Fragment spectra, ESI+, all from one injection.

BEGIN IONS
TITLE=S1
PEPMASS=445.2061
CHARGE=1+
69.0340 7 C4H5O+
71.0496 13 C4H7O+
85.0288 25 C4H5O2+
93.0702 40 C7H9+
97.0287 9 C5H5O2+
107.0857 10 C8H11+
121.1012 100 C9H13+
123.1167 12 C9H15+
129.0544 9 C6H9O3+
131.0854 10 C10H11+
149.0958 62 C10H13O+
167.1060 15 C10H15O2+
281.1376 23 C15H21O5+
295.1533 10 C16H23O5+
END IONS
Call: The ion is C21H33O10+. Observed at 343 s.

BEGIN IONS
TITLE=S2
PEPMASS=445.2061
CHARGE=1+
71.0497 14 C4H7O+
83.0496 5 C5H7O+
85.0288 26 C4H5O2+
93.0702 39 C7H9+
97.0287 9 C5H5O2+
107.0856 7 C8H11+
121.1012 100 C9H13+
123.1169 10 C9H15+
129.0547 9 C6H9O3+
131.0854 9 C10H11+
149.0959 62 C10H13O+
167.1064 13 C10H15O2+
281.1377 28 C15H21O5+
299.1485 6 C15H23O6+
END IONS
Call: The ion is C21H33O10+. Observed at 342 s.

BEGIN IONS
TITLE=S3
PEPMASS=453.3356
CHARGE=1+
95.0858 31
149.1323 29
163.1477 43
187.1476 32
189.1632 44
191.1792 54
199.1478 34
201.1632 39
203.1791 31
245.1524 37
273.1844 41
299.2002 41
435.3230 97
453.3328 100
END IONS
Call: Unassigned. Observed at 342 s.

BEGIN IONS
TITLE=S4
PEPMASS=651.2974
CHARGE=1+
321.1285 5 C24H17O+
335.1456 12 C16H24NaO6+
337.1606 4 C16H26NaO6+
467.1874 7 C21H32NaO10+
483.1811 13 C21H32NaO11+
485.1974 12 C21H34NaO11+
489.2422 5
503.2615 8
510.8460 3
541.7292 2
651.2973 100 C31H48NaO13+ precursor
END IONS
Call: C31H48NaO13+; most likely C31H48O13 as [M+Na]+. No structure assigned. Observed at 343 s.

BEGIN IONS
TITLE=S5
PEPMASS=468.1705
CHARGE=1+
57.0342 5 C3H5O+
73.0289 19 C3H5O2+
97.0287 18 C5H5O2+
115.0390 22 C5H7O3+
126.0549 42 C6H8NO2+
133.0494 6 C5H9O4+
138.0547 27 C7H8NO2+
144.0653 5 C6H10NO3+
168.0652 21 C8H10NO3+
186.0758 19 C8H12NO4+
204.0863 100 C8H14NO5+
211.0596 11 C10H11O5+
336.1281 14 C13H22NO9+
468.1698 6 C18H30NO13+ precursor
END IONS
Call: The ion is C18H30NO13+. Class: Organooxygen compounds. Observed at 342 s.

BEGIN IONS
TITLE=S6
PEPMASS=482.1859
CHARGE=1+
57.0342 6 C3H5O+
73.0290 21 C3H5O2+
75.0446 13 C3H7O2+
97.0287 10 C5H5O2+
111.0441 6 C6H7O2+
115.0390 15 C5H7O3+
126.0549 39 C6H8NO2+
129.0545 10 C6H9O3+
138.0547 24 C7H8NO2+
168.0653 19 C8H10NO3+
186.0758 18 C8H12NO4+
204.0863 100 C8H14NO5+
225.0753 12 C11H13O5+
350.1442 7 C14H24NO9+
END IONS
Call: The ion is C19H32NO13+. Class: Organooxygen compounds. Observed at 341 s.

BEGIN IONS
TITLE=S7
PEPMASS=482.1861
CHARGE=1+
57.0342 7
73.0289 23
75.0445 13
97.0287 10 C5H5O2+
111.0441 7 C6H7O2+
115.0390 15 C5H7O3+
126.0549 40 C6H8NO2+
129.0545 10
138.0547 25 C7H8NO2+
168.0652 17 C8H10NO3+
186.0757 18 C8H12NO4+
204.0862 100 C8H14NO5+
225.0751 9
350.1435 8
END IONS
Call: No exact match. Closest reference: Glycan Le-A Trisaccharide, CC(=O)NC1C(O)OC(CO)C(OC2OC(C)C(O)C(O)C2O)C1OC1OC(CO)C(O)C(O)C1O ([M+H-H2O]+ 512.1974), shifted by -30.0106 (-CH2O). That gives C19H32NO13+. The formula is firmer than the structure. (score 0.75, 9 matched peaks). Observed at 343 s.

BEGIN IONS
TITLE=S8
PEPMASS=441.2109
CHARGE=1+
57.0342 9 C3H5O+
69.0340 18 C4H5O+
71.0497 50 C4H7O+
75.0446 9 C3H7O2+
83.0496 33 C5H7O+
85.0288 100 C4H5O2+
93.0701 23 C7H9+
107.0857 7 C8H11+
111.0441 35 C6H7O2+
121.1012 47 C9H13+
129.0545 39 C6H9O3+
149.0959 26 C10H13O+
167.1065 11 C10H15O2+
295.1532 23 C16H23O5+
END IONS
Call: The ion is C22H33O9+. Observed at 344 s.

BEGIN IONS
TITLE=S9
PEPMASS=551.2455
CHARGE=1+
205.0833 2 C10H14NaO3+
223.0935 13 C10H16NaO4+
351.1412 9 C16H24NaO7+
367.1355 27 C16H24NaO8+
369.1045 1
369.1512 20 C16H26NaO8+
489.2437 7 C25H38NaO8+ (loss of CH2O3)
551.2455 100 C26H40NaO11+ precursor
END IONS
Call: C26H40NaO11+; most likely C26H40O11 as [M+Na]+. No structure assigned. Observed at 341 s.

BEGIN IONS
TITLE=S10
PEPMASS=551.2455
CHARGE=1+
205.0835 2 C10H14NaO3+
207.0994 1
223.0936 15 C10H16NaO4+
351.1408 9 C16H24NaO7+
367.1357 25 C16H24NaO8+
369.1511 18 C16H26NaO8+
489.2446 8 C25H38NaO8+ (loss of CH2O3)
533.2348 1
551.2454 100 C26H40NaO11+ precursor
END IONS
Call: C26H40NaO11+; most likely C26H40O11 as [M+Na]+. No structure assigned. Observed at 342 s.

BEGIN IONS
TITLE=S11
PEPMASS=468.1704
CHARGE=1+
69.0340 4
73.0289 19 C3H5O2+
84.0447 4
97.0287 22 C5H5O2+
115.0391 24 C5H7O3+
126.0549 40 C6H8NO2+
133.0495 6 C5H9O4+
138.0547 25 C7H8NO2+
168.0652 20 C8H10NO3+
186.0758 17 C8H12NO4+
204.0863 100 C8H14NO5+
211.0598 14 C10H11O5+
336.1278 15 C13H22NO9+
468.1700 7 C18H30NO13+ precursor
END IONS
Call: The ion is C18H30NO13+. Class: Organooxygen compounds. Observed at 343 s.

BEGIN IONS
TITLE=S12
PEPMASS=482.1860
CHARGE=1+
57.0342 6 C3H5O+
73.0289 21 C3H5O2+
75.0446 12 C3H7O2+
97.0286 10 C5H5O2+
111.0441 6 C6H7O2+
115.0390 14 C5H7O3+
126.0549 41 C6H8NO2+
129.0545 10 C6H9O3+
138.0548 22 C7H8NO2+
168.0652 18 C8H10NO3+
186.0758 17 C8H12NO4+
204.0863 100 C8H14NO5+
225.0753 11 C11H13O5+
350.1436 8 C14H24NO9+
END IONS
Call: The ion is C19H32NO13+. Class: Organooxygen compounds. Observed at 344 s.

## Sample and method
Organism: Albizia julibrissin
Instrument: Orbitrap Fusion
Study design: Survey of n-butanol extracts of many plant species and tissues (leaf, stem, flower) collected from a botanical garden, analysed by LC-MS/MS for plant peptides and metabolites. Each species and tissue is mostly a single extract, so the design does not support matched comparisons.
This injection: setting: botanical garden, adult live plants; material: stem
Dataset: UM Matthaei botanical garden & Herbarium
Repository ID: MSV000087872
